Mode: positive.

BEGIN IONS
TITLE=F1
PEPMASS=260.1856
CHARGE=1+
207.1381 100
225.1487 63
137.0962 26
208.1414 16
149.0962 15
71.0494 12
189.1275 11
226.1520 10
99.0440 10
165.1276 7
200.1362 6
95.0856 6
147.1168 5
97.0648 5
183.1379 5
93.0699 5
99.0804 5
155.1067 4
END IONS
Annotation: C13H26NO4+; most likely C13H22O4 as [M+NH4]+. No structure assigned. RT 136 s.
Fragment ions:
225.1487 C13H21O3+ loss of H2O + NH3
207.1381 C13H19O2+ loss of 2 H2O + NH3
189.1275 C13H17O+ loss of H9NO3
183.1379 C11H19O2+ loss of C2H7NO2
165.1276 C11H17O+ loss of C2H9NO3
155.1067 C9H15O2+
149.0962 C10H13O+
147.1168 C11H15+
137.0962 C9H13O+
99.0804 C6H11O+
99.0440 C5H7O2+
97.0648 C6H9O+
95.0856 C7H11+
93.0699 C7H9+
71.0494 C4H7O+

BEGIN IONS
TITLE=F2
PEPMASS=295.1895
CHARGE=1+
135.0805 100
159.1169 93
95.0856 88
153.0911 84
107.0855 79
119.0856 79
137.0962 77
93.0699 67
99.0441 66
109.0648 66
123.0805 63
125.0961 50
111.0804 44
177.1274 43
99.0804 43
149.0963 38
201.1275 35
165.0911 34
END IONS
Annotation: Ion formula C17H27O4+; adduct and structure open. RT 137 s.
Fragment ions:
201.1275 C14H17O+ loss of C3H10O3
177.1274 C12H17O+
165.0911 C10H13O2+
159.1169 C12H15+
153.0911 C9H13O2+
149.0963 C10H13O+
137.0962 C9H13O+
135.0805 C9H11O+
119.0856 C9H11+
111.0804 C7H11O+
109.0648 C7H9O+
107.0855 C8H11+
99.0804 C6H11O+
99.0441 C5H7O2+
95.0856 C7H11+
93.0699 C7H9+

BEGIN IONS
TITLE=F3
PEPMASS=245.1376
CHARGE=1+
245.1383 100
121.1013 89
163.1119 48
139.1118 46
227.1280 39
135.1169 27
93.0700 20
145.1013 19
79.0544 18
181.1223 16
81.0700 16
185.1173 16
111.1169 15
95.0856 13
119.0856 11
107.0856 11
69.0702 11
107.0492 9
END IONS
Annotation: Ion formula C12H21O5+; adduct and structure open. RT 138 s.
Fragment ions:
245.1383 C12H21O5+ (precursor)
227.1280 C12H19O4+ loss of H2O
185.1173 C10H17O3+ loss of C2H4O2
181.1223 C11H17O2+ loss of CH2O2 + H2O
163.1119 C11H15O+ loss of CH6O4
145.1013 C11H13+
139.1118 C9H15O+
135.1169 C10H15+
119.0856 C9H11+
111.1169 C8H15+
107.0856 C8H11+
107.0492 C7H7O+
95.0856 C7H11+
93.0700 C7H9+
81.0700 C6H9+
79.0544 C6H7+
69.0702 C5H9+

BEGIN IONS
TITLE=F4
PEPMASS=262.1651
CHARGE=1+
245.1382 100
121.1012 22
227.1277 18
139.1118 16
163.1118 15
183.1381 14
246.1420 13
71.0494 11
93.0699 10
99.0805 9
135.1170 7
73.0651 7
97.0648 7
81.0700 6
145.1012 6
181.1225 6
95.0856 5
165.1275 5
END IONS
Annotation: Ion formula C12H24NO5+; adduct and structure open. RT 139 s.
Fragment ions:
245.1382 C12H21O5+ loss of NH3
227.1277 C12H19O4+ loss of H2O + NH3
183.1381 C11H19O2+ loss of CH5NO3
181.1225 C11H17O2+ loss of CH7NO3
165.1275 C11H17O+ loss of CH7NO4
163.1118 C11H15O+ loss of CH9NO4
145.1012 C11H13+
139.1118 C9H15O+
135.1170 C10H15+
99.0805 C6H11O+
97.0648 C6H9O+
95.0856 C7H11+
93.0699 C7H9+
81.0700 C6H9+
73.0651 C4H9O+
71.0494 C4H7O+

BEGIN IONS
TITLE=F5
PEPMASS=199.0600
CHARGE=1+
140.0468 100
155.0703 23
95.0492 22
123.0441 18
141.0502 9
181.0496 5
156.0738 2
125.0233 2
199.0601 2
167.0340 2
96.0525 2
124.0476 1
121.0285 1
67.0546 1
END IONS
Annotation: C9H10O5, seen as [M+H]+. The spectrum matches Syringic acid, c1(O)c(OC)cc(C(=O)O)cc1OC (MSI level 2). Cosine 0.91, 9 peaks. RT 140 s.
Fragment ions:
199.0601 C9H11O5+ (precursor)
181.0496 C9H9O4+ loss of H2O
167.0340 C8H7O4+ loss of CH4O
155.0703 C8H11O3+ loss of CO2
140.0468 C7H8O3+•
125.0233 C6H5O3+ loss of C3H6O2
123.0441 C7H7O2+ loss of C2H4O3
121.0285 C7H5O2+ loss of C2H6O3
95.0492 C6H7O+
67.0546 C5H7+

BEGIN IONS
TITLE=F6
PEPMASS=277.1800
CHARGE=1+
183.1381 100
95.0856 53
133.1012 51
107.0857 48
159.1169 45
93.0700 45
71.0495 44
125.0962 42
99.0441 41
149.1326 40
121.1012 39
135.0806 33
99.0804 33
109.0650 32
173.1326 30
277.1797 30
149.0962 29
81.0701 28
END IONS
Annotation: Ion formula C17H25O3+; adduct and structure open. RT 140 s.
Fragment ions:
277.1797 C17H25O3+ (precursor)
183.1381 C11H19O2+ loss of C6H6O
173.1326 C13H17+
159.1169 C12H15+
149.1326 C11H17+
149.0962 C10H13O+
135.0806 C9H11O+
133.1012 C10H13+
109.0650 C7H9O+
107.0857 C8H11+
99.0804 C6H11O+
99.0441 C5H7O2+
95.0856 C7H11+
93.0700 C7H9+
81.0701 C6H9+
71.0495 C4H7O+

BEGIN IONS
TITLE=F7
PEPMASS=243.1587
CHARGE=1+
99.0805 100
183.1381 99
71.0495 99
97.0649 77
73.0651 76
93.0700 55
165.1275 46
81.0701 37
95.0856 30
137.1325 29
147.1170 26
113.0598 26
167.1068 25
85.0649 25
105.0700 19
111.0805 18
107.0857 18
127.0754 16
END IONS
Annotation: C13H23O4+; most likely C13H22O4 as [M+H]+. No structure assigned. RT 140 s.
Fragment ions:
183.1381 C11H19O2+ loss of C2H4O2
167.1068 C10H15O2+ loss of C3H8O2
165.1275 C11H17O+ loss of C2H6O3
147.1170 C11H15+ loss of C2H8O4
137.1325 C10H17+
127.0754 C7H11O2+
113.0598 C6H9O2+
111.0805 C7H11O+
107.0857 C8H11+
105.0700 C8H9+
99.0805 C6H11O+
97.0649 C6H9O+
95.0856 C7H11+
93.0700 C7H9+
85.0649 C5H9O+
81.0701 C6H9+
73.0651 C4H9O+
71.0495 C4H7O+

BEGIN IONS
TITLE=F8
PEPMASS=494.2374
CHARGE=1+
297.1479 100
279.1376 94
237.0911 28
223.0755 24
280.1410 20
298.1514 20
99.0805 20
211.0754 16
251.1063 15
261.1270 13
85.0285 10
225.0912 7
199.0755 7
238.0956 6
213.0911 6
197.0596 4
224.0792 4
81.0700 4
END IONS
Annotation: C25H36NO9+; most likely C25H32O9 as [M+NH4]+. No structure assigned. RT 141 s.
Fragment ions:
297.1479 C19H21O3+
261.1270 C19H17O+
251.1063 C17H15O2+
237.0911 C16H13O2+
225.0912 C15H13O2+
223.0755 C15H11O2+
213.0911 C14H13O2+
211.0754 C14H11O2+
199.0755 C13H11O2+
197.0596 C13H9O2+
99.0805 C6H11O+
85.0285 C4H5O2+

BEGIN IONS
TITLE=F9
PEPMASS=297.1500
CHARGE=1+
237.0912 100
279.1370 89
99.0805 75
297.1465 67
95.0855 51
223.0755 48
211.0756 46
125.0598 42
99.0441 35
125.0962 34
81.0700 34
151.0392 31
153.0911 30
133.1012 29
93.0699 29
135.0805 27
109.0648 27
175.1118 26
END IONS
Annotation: Ion formula C19H21O3+; adduct and structure open. This ion alone may not settle the call. RT 141 s.
Fragment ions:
297.1465 C19H21O3+ (precursor)
279.1370 C19H19O2+ loss of H2O
237.0912 C16H13O2+ loss of C3H8O
223.0755 C15H11O2+ loss of C4H10O
211.0756 C14H11O2+ loss of C5H10O
175.1118 C12H15O+
153.0911 C9H13O2+
151.0392 C8H7O3+
135.0805 C9H11O+
133.1012 C10H13+
125.0598 C7H9O2+
109.0648 C7H9O+
99.0805 C6H11O+
99.0441 C5H7O2+
95.0855 C7H11+
93.0699 C7H9+
81.0700 C6H9+

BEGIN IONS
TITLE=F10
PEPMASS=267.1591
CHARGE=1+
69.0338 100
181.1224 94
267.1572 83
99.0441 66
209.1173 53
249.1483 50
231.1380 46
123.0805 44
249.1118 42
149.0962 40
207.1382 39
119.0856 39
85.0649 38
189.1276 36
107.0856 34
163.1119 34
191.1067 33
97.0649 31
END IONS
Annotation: Ion formula C15H23O4+; adduct and structure open. RT 141 s.
Fragment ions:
267.1572 C15H23O4+ (precursor)
249.1483 C15H21O3+ loss of H2O
231.1380 C15H19O2+ loss of 2 H2O
209.1173 C12H17O3+ loss of C3H6O
207.1382 C13H19O2+ loss of C2H4O2
191.1067 C12H15O2+ loss of C3H8O2
189.1276 C13H17O+ loss of C2H6O3
181.1224 C11H17O2+ loss of C4H6O2
163.1119 C11H15O+
149.0962 C10H13O+
119.0856 C9H11+
107.0856 C8H11+
99.0441 C5H7O2+
97.0649 C6H9O+
85.0649 C5H9O+
69.0338 C4H5O+
Chance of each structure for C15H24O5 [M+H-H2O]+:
Dihydroartemisinin, CC1CCC2C(C)C(O)OC3OC4(C)CCC1C32OO4 0.07
CC(=O)CC(O)C1(C)CCC2OC(C)(C=O)CCC2O1 0.03
other 0.90

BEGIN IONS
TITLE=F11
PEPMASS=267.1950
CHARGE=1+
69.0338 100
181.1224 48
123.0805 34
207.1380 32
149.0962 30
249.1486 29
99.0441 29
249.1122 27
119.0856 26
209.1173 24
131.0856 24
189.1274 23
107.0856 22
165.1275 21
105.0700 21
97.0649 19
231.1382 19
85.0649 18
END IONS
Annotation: Ion formula C16H27O3+; adduct and structure open. RT 142 s.
Fragment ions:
209.1173 C12H17O3+ loss of C4H10
207.1380 C13H19O2+ loss of C3H8O
189.1274 C13H17O+ loss of C3H10O2
181.1224 C11H17O2+ loss of C5H10O
165.1275 C11H17O+
149.0962 C10H13O+
131.0856 C10H11+
119.0856 C9H11+
107.0856 C8H11+
105.0700 C8H9+
99.0441 C5H7O2+
97.0649 C6H9O+
85.0649 C5H9O+
69.0338 C4H5O+

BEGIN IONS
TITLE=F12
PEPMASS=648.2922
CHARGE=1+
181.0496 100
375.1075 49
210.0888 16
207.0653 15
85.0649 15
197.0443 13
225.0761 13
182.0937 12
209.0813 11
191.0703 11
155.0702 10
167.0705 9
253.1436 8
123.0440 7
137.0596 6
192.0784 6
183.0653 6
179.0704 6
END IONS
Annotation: Not annotated. RT 143 s.

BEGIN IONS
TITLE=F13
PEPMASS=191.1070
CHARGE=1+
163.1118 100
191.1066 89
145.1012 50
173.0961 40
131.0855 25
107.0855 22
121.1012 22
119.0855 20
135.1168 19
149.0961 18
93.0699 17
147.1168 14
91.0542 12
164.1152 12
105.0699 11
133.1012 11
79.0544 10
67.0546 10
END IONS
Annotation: Ion formula C12H15O2+; adduct and structure open. RT 144 s.
Fragment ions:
191.1066 C12H15O2+ (precursor)
173.0961 C12H13O+ loss of H2O
163.1118 C11H15O+ loss of CO
149.0961 C10H13O+ loss of C2H2O
147.1168 C11H15+ loss of CO2
145.1012 C11H13+ loss of CH2O2
135.1168 C10H15+ loss of C2O2
133.1012 C10H13+ loss of C2H2O2
131.0855 C10H11+ loss of C2H4O2
119.0855 C9H11+ loss of C3H4O2
107.0855 C8H11+ loss of C4H4O2
105.0699 C8H9+ loss of C4H6O2
93.0699 C7H9+ loss of C5H6O2
91.0542 C7H7+
79.0544 C6H7+
67.0546 C5H7+

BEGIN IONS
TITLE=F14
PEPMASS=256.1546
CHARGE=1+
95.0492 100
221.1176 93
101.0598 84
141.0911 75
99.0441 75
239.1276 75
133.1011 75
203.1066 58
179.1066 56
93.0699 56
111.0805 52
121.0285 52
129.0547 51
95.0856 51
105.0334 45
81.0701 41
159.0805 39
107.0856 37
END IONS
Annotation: Ion formula C13H22NO4+; adduct and structure open. RT 144 s.
Fragment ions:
239.1276 C13H19O4+ loss of NH3
221.1176 C13H17O3+ loss of H2O + NH3
203.1066 C13H15O2+ loss of 2 H2O + NH3
179.1066 C11H15O2+ loss of C2H7NO2
159.0805 C11H11O+ loss of C2H11NO3
141.0911 C8H13O2+
133.1011 C10H13+
129.0547 C6H9O3+
121.0285 C7H5O2+
111.0805 C7H11O+
107.0856 C8H11+
105.0334 C7H5O+
101.0598 C5H9O2+
99.0441 C5H7O2+
95.0856 C7H11+
95.0492 C6H7O+
93.0699 C7H9+
81.0701 C6H9+

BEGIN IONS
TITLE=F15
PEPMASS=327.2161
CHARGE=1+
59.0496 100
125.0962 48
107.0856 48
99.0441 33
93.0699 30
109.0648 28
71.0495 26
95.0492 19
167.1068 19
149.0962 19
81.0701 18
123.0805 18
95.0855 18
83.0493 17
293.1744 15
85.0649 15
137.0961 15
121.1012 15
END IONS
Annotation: Ion formula C18H31O5+; adduct and structure open. RT 145 s.
Fragment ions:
293.1744 C17H25O4+ loss of CH6O
167.1068 C10H15O2+
149.0962 C10H13O+
137.0961 C9H13O+
109.0648 C7H9O+
107.0856 C8H11+
99.0441 C5H7O2+
95.0855 C7H11+
95.0492 C6H7O+
93.0699 C7H9+
85.0649 C5H9O+
83.0493 C5H7O+
81.0701 C6H9+
71.0495 C4H7O+
59.0496 C3H7O+

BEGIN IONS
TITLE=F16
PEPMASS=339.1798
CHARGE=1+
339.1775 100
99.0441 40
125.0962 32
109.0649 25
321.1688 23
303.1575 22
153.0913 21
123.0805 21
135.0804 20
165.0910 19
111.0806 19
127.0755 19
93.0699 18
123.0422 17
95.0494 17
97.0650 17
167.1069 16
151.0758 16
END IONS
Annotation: Not annotated. RT 146 s.

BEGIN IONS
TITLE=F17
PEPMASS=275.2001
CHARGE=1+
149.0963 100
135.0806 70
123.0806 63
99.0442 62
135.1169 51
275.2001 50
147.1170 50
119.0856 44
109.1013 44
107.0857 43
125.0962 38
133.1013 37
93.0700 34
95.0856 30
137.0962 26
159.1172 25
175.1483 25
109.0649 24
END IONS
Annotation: Ion formula C18H27O2+; adduct and structure open. RT 147 s.
Fragment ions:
275.2001 C18H27O2+ (precursor)
175.1483 C13H19+
159.1172 C12H15+
149.0963 C10H13O+
147.1170 C11H15+
137.0962 C9H13O+
135.1169 C10H15+
135.0806 C9H11O+
133.1013 C10H13+
119.0856 C9H11+
109.1013 C8H13+
109.0649 C7H9O+
107.0857 C8H11+
99.0442 C5H7O2+
95.0856 C7H11+
93.0700 C7H9+

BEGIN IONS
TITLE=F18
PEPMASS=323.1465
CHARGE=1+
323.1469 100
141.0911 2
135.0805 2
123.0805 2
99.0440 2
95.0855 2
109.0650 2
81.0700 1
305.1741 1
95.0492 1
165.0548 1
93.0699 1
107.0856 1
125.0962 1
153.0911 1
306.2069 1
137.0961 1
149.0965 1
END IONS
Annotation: Ion formula C15H24NaO6+; adduct and structure open. This ion alone may not settle the call. RT 149 s.
Fragment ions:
323.1469 C15H24NaO6+ (precursor)
165.0548 C9H9O3+
153.0911 C9H13O2+
149.0965 C10H13O+
141.0911 C8H13O2+
137.0961 C9H13O+
135.0805 C9H11O+
109.0650 C7H9O+
107.0856 C8H11+
99.0440 C5H7O2+
95.0855 C7H11+
95.0492 C6H7O+
93.0699 C7H9+
81.0700 C6H9+

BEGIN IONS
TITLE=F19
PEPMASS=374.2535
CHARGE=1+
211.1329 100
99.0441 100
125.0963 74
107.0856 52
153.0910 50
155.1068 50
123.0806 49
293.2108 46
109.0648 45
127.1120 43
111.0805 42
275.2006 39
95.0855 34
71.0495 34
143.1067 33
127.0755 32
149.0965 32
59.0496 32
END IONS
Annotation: C19H36NO6+; most likely C19H32O6 as [M+NH4]+. No structure assigned. RT 150 s.
Fragment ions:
293.2108 C18H29O3+ loss of CH7NO3
275.2006 C18H27O2+ loss of CH9NO4
211.1329 C12H19O3+
155.1068 C9H15O2+
153.0910 C9H13O2+
149.0965 C10H13O+
143.1067 C8H15O2+
127.1120 C8H15O+
127.0755 C7H11O2+
111.0805 C7H11O+
109.0648 C7H9O+
107.0856 C8H11+
99.0441 C5H7O2+
95.0855 C7H11+
71.0495 C4H7O+
59.0496 C3H7O+

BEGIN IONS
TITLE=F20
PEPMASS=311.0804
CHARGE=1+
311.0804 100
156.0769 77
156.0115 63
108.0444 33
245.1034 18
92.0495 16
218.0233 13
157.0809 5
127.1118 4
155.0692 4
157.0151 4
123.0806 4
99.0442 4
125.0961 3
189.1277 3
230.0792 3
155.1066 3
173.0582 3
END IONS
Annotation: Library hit: Sulfadimethoxine; C12H14N4O4S; [M+H]+; COc1cc(NS(=O)(=O)c2ccc(N)cc2)nc(OC)n1. Could also be Sulfadoxine (COc1ncnc(NS(=O)(=O)c2ccc(N)cc2)c1OC). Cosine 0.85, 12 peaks. RT 151 s.
Fragment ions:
311.0804 C12H15N4O4S+ (precursor)
245.1034 C12H13N4O2+ loss of H2O2S
218.0233 C6H8N3O4S+ loss of C6H7N
156.0769 C6H10N3O2+
156.0115 C6H6NO2S+
108.0444 C6H6NO+
92.0495 C6H6N+

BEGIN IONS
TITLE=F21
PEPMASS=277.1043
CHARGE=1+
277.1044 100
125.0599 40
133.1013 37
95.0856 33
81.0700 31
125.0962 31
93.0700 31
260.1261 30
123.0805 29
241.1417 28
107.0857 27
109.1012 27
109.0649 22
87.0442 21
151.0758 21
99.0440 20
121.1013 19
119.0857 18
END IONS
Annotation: C13H18NaO5+; most likely C13H18O5 as [M+Na]+. No structure assigned. RT 151 s.
Fragment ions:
277.1044 C13H18NaO5+ (precursor)
151.0758 C9H11O2+
133.1013 C10H13+
125.0599 C7H9O2+
119.0857 C9H11+
109.1012 C8H13+
109.0649 C7H9O+
107.0857 C8H11+
99.0440 C5H7O2+
95.0856 C7H11+
93.0700 C7H9+
87.0442 C4H7O2+
81.0700 C6H9+

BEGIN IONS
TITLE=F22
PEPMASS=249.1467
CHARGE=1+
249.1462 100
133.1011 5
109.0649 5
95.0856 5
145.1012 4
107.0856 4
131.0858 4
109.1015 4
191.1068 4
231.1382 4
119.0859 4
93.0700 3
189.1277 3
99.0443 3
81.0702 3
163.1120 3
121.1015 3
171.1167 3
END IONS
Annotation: Unassigned. RT 152 s.

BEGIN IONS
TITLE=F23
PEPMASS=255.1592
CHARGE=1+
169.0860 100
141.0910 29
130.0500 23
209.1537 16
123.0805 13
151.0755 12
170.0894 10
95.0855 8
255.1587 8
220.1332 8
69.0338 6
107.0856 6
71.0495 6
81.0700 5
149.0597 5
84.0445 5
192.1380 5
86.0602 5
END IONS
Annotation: C14H23O4+; most likely C14H22O4 as [M+H]+. No structure assigned. RT 152 s.
Fragment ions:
255.1587 C14H23O4+ (precursor)
209.1537 C13H21O2+ loss of CH2O2
169.0860 C9H13O3+ loss of C5H10O
151.0755 C9H11O2+
141.0910 C8H13O2+
107.0856 C8H11+
95.0855 C7H11+
81.0700 C6H9+
71.0495 C4H7O+
69.0338 C4H5O+

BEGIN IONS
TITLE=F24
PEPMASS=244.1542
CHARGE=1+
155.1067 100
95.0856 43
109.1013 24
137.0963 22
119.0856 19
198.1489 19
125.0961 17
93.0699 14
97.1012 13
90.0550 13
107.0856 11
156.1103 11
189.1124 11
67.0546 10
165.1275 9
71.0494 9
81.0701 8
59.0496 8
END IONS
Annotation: Ion formula C12H22NO4+; adduct and structure open. RT 153 s.
Fragment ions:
198.1489 C11H20NO2+ loss of CH2O2
189.1124 C9H17O4+ loss of C3H5N
165.1275 C11H17O+ loss of CH5NO3
155.1067 C9H15O2+ loss of C3H7NO2
137.0963 C9H13O+
119.0856 C9H11+
109.1013 C8H13+
107.0856 C8H11+
97.1012 C7H13+
95.0856 C7H11+
93.0699 C7H9+
90.0550 C3H8NO2+
81.0701 C6H9+
71.0494 C4H7O+
67.0546 C5H7+
59.0496 C3H7O+

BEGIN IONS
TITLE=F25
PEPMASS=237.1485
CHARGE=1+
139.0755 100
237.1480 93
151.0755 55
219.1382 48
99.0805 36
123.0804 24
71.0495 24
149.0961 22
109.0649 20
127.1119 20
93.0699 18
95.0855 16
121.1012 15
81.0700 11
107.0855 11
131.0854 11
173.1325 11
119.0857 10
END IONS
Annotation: Ion formula C14H21O3+; adduct and structure open. RT 153 s.
Fragment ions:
237.1480 C14H21O3+ (precursor)
219.1382 C14H19O2+ loss of H2O
173.1325 C13H17+ loss of CH2O2 + H2O
151.0755 C9H11O2+ loss of C5H10O
149.0961 C10H13O+ loss of C4H8O2
139.0755 C8H11O2+ loss of C6H10O
131.0854 C10H11+
127.1119 C8H15O+
119.0857 C9H11+
109.0649 C7H9O+
107.0855 C8H11+
99.0805 C6H11O+
95.0855 C7H11+
93.0699 C7H9+
81.0700 C6H9+
71.0495 C4H7O+

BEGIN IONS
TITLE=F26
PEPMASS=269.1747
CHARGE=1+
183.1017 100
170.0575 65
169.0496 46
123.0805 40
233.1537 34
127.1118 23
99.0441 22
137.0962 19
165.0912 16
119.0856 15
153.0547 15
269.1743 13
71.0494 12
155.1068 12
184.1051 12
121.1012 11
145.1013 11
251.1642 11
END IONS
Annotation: Ion formula C15H25O4+; adduct and structure open. RT 154 s.
Fragment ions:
269.1743 C15H25O4+ (precursor)
251.1642 C15H23O3+ loss of H2O
233.1537 C15H21O2+ loss of 2 H2O
183.1017 C10H15O3+ loss of C5H10O
170.0575 C8H10O4+•
169.0496 C8H9O4+
165.0912 C10H13O2+
155.1068 C9H15O2+
153.0547 C8H9O3+
145.1013 C11H13+
137.0962 C9H13O+
127.1118 C8H15O+
119.0856 C9H11+
99.0441 C5H7O2+
71.0494 C4H7O+

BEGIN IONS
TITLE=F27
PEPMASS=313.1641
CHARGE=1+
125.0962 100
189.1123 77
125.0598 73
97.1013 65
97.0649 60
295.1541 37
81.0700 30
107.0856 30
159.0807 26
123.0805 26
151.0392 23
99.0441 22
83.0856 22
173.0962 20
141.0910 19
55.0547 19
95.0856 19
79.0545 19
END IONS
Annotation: Best ion formula, uncertain: C16H25O6+. RT 154 s.
Fragment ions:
295.1541 C16H23O5+ loss of H2O
189.1123 C9H17O4+
159.0807 C11H11O+
151.0392 C8H7O3+
141.0910 C8H13O2+
125.0598 C7H9O2+
107.0856 C8H11+
99.0441 C5H7O2+
97.1013 C7H13+
97.0649 C6H9O+
95.0856 C7H11+
83.0856 C6H11+
81.0700 C6H9+
79.0545 C6H7+
55.0547 C4H7+

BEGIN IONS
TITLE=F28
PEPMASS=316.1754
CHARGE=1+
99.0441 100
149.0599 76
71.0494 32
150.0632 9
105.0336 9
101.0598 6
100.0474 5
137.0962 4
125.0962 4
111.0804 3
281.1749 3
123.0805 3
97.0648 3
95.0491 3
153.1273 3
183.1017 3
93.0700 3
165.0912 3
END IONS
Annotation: C15H26NO6+; most likely C15H22O6 as [M+NH4]+. No structure assigned. RT 155 s.
Fragment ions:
149.0599 C9H9O2+
105.0336 C7H5O+
101.0598 C5H9O2+
99.0441 C5H7O2+
71.0494 C4H7O+
Chance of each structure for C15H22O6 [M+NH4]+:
2-[2-[2-(2-hydroxyethoxy)ethoxy]ethoxy]ethyl benzoate, O=C(OCCOCCOCCOCCO)c1ccccc1 0.35
other 0.65

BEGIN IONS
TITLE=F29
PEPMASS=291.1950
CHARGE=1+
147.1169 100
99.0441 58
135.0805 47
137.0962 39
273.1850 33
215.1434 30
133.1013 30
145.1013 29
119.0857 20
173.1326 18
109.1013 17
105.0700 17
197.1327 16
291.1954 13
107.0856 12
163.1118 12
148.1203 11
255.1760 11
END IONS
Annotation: Ion formula C18H27O3+; adduct and structure open. RT 156 s.
Fragment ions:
291.1954 C18H27O3+ (precursor)
273.1850 C18H25O2+ loss of H2O
255.1760 C18H23O+ loss of 2 H2O
215.1434 C15H19O+ loss of C3H8O2
197.1327 C15H17+ loss of C3H10O3
173.1326 C13H17+
163.1118 C11H15O+
147.1169 C11H15+
145.1013 C11H13+
137.0962 C9H13O+
135.0805 C9H11O+
133.1013 C10H13+
119.0857 C9H11+
109.1013 C8H13+
107.0856 C8H11+
105.0700 C8H9+
99.0441 C5H7O2+

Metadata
Source: Homo sapiens
Mass spectrometer: Q Exactive
Study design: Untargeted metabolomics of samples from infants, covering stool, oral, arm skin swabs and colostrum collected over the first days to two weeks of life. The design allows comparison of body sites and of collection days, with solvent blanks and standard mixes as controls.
Material: arm skin swab
Method: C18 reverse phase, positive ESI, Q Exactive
Time: day 0
Extract: ethanol-water (9:1)
